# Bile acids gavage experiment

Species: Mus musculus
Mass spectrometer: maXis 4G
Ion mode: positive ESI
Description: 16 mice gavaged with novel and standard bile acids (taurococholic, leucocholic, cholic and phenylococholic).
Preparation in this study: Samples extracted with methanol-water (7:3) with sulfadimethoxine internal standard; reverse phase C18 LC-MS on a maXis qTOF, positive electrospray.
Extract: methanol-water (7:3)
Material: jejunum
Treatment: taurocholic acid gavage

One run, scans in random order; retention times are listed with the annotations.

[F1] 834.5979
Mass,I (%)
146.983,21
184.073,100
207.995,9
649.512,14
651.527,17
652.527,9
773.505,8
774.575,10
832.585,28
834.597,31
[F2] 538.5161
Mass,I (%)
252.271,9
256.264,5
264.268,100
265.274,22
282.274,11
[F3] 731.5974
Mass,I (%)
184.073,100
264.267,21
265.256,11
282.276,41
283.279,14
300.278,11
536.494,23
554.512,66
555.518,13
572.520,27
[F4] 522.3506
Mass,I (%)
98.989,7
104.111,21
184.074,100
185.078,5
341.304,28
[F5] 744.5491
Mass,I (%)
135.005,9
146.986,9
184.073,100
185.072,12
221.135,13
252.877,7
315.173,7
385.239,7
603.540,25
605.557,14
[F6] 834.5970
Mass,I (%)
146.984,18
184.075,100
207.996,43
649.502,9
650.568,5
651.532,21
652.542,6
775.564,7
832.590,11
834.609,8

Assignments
F1 (834.5979): Lipid PC 40:6 (C48H84NO8P, [M+H]+); chains and positions are not fixed. (p = 0.91). Retention time: 10.0 min.
Peak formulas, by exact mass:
834.597 = precursor
184.073 = C5H15NO4P+
F2 (538.5161): C34H67NO3, seen as [M+H]+: Cer 18:1;O2/16:0. Retention time: 12.0 min.
Peak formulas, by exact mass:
264.268 = C18H34N+
256.264 = C16H34NO+
F3 (731.5974): sphingomyelin; SM 36:1;O2; C41H83N2O6P; [M+H]+. Only the total of carbons and double bonds is known. Retention time: 9.8 min.
Peak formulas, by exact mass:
572.520 = C34H71NO3P+
264.267 = C18H34N+
184.073 = C5H15NO4P+
F4 (522.3506): The ion is C26H53NO7P+. Class: Glycerophospholipids. (p = 1.00). Retention time: 7.6 min.
Peak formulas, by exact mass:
341.304 = C21H41O3+
184.074 = C5H15NO4P+
F5 (744.5491): Ion C41H79NO8P+, likely [M+H]+ of C41H78NO8P; structure open. Class: Glycerophospholipids. Retention time: 9.2 min.
Peak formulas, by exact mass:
385.239 = C24H33O4+
315.173 = C16H28O4P+
184.073 = C5H15NO4P+
F6 (834.5970): Ion C48H85NO8P+, likely [M+H]+ of C48H84NO8P; structure open. Class: Glycerophospholipids. (p = 0.91). Retention time: 13.2 min.
Peak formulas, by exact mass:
834.609 = precursor
775.564 = C46H80O7P+ (C2H5NO lost)
652.542 = C39H75NO4P+
184.075 = C12H10NO+
146.984 = C4H4O4P+
